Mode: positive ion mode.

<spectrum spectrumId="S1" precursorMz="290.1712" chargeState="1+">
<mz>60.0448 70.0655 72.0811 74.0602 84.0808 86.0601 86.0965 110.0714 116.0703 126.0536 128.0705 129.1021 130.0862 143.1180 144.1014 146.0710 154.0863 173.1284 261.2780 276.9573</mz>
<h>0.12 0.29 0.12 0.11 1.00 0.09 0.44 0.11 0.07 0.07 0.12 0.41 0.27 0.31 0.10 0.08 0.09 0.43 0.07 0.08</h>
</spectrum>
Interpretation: Ion C12H24N3O5+, likely [M+H]+ of C12H23N3O5; structure open. Confidence 0.92. Elutes at 0.6 min.
Assigned peaks: 173.1284: C8H17N2O2+ (loss of C4H7NO3); 154.0863: C8H12NO2+ (loss of C4H12N2O3); 146.0710: C8H8N3+ (loss of C4H16O5); 144.1014: C7H14NO2+ (loss of C5H10N2O3); 143.1180: C7H15N2O+ (loss of C5H9NO4); 130.0862: C6H12NO2+ (loss of C6H12N2O3); 129.1021: C6H13N2O+ (loss of C6H11NO4); 128.0705: C6H10NO2+ (loss of C6H14N2O3); 116.0703: C5H10NO2+ (loss of C7H14N2O3); 110.0714: C5H8N3+ (loss of C7H16O5); 86.0965: C5H12N+; 86.0601: C4H8NO+; 84.0808: C5H10N+; 74.0602: C3H8NO+; 72.0811: C4H10N+; 70.0655: C4H8N+; 60.0448: C2H6NO+

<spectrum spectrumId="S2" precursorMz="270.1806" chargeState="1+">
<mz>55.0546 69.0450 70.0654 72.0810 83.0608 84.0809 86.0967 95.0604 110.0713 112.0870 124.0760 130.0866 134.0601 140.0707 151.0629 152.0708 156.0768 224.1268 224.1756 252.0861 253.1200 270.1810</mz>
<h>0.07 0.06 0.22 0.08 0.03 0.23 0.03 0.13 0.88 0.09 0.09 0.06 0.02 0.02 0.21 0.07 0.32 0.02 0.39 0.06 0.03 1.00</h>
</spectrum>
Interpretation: Ion C13H24N3O3+, likely [M+H]+ of C13H23N3O3; structure open. Class: Carboxylic acids and derivatives. Confidence 0.76. Elutes at 0.5 min.
Assigned peaks: 270.1810: precursor; 224.1756: C12H22N3O+ (loss of CH2O2); 156.0768: C6H10N3O2+ (loss of C7H14O); 152.0708: C8H10NO2+ (loss of C5H14N2O); 151.0629: C8H9NO2+•; 130.0866: C6H12NO2+ (loss of C7H12N2O); 124.0760: C7H10NO+ (loss of C6H14N2O2); 112.0870: C5H10N3+ (loss of C8H14O3); 110.0713: C5H8N3+ (loss of C8H16O3); 95.0604: C5H7N2+ (loss of C8H17NO3); 84.0809: C5H10N+ (loss of C8H14N2O3); 72.0810: C4H10N+ (loss of C9H14N2O3); 70.0654: C4H8N+; 69.0450: C3H5N2+; 55.0546: C4H7+

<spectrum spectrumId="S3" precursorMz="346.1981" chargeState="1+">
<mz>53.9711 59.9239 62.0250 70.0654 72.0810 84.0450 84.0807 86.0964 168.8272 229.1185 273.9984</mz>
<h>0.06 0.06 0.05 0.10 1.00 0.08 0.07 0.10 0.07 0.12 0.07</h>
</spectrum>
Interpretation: Ion C15H28N3O6+, likely [M+H]+ of C15H27N3O6; structure open. Class: Carboxylic acids and derivatives. Confidence 0.94. Elutes at 1.2 min.
Assigned peaks: 229.1185: C10H17N2O4+ (loss of C5H11NO2); 86.0964: C5H12N+; 84.0807: C5H10N+; 84.0450: C4H6NO+; 72.0810: C4H10N+; 70.0654: C4H8N+

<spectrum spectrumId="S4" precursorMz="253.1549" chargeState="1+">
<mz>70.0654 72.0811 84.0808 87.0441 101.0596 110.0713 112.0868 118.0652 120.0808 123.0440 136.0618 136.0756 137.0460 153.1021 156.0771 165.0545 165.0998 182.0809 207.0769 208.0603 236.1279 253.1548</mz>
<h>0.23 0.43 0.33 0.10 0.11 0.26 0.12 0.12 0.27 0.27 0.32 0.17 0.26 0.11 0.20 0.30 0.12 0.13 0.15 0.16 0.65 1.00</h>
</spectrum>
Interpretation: Ion C13H21N2O3+, likely [M+H]+ of C13H20N2O3; structure open. Confidence 0.94. Elutes at 0.5 min.
Assigned peaks: 253.1548: precursor; 236.1279: C13H18NO3+ (loss of NH3); 182.0809: C9H12NO3+ (loss of C4H9N); 165.0545: C9H9O3+ (loss of C4H12N2); 153.1021: C8H13N2O+ (loss of C5H8O2); 136.0756: C8H10NO+ (loss of C5H11NO2); 123.0440: C7H7O2+ (loss of C6H14N2O); 120.0808: C8H10N+ (loss of C5H11NO3); 118.0652: C8H8N+ (loss of C5H13NO3); 101.0596: C5H9O2+ (loss of C8H12N2O); 87.0441: C4H7O2+ (loss of C9H14N2O); 84.0808: C5H10N+ (loss of C8H11NO3); 72.0811: C4H10N+ (loss of C9H11NO3); 70.0654: C4H8N+ (loss of C9H13NO3)
Possible structures for C13H20N2O3 [M+H]+ (probability): N-(4-aminobutyl)-3-(3,4-dihydroxyphenyl)propanimidic acid, NCCCCNC(=O)CCc1ccc(O)c(O)c1, p=49%; NCCCCNC(Cc1ccc(O)cc1)C(=O)O, p=5%; not listed, p=46%

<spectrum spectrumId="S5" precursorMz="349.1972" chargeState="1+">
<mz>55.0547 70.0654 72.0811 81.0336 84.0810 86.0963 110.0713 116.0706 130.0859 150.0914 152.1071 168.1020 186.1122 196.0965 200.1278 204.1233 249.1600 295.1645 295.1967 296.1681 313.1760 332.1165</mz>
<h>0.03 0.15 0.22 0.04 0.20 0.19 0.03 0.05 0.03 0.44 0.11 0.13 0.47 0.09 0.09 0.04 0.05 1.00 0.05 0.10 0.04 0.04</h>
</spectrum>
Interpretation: Ion C15H29N2O7+, likely [M+H]+ of C15H28N2O7; structure open. Class: Carboxylic acids and derivatives. Confidence 0.90. Elutes at 0.5 min.
Assigned peaks: 313.1760: C15H25N2O5+ (loss of 2 H2O); 295.1645: C15H23N2O4+ (loss of 3 H2O); 249.1600: C14H21N2O2+ (loss of CH8O5); 200.1278: C10H18NO3+ (loss of C5H11NO4); 186.1122: C9H16NO3+ (loss of C6H13NO4); 168.1020: C9H14NO2+ (loss of C6H15NO5); 152.1071: C9H14NO+ (loss of C6H15NO6); 150.0914: C9H12NO+ (loss of C6H17NO6); 116.0706: C5H10NO2+; 86.0963: C5H12N+; 84.0810: C5H10N+; 81.0336: C5H5O+; 72.0811: C4H10N+; 70.0654: C4H8N+

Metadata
Organism: Mus musculus
Acquired on: Q Exactive
Preparation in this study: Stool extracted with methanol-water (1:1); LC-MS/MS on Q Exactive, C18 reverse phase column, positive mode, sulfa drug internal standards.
Sample metadata: strain: C57BL/6N; latitude and longitude as deposited: 42.06 N, 87.67 W; time: post stress; treatment: BBS (control); extract: methanol-water (1:1); method: C18 reverse phase, positive mode, Q Exactive; material: stool; sleep: sleep deprivation
Study: ONR Primary - Stool
Tags: sleep, GNPS, ONR, Stool, Metabolomics
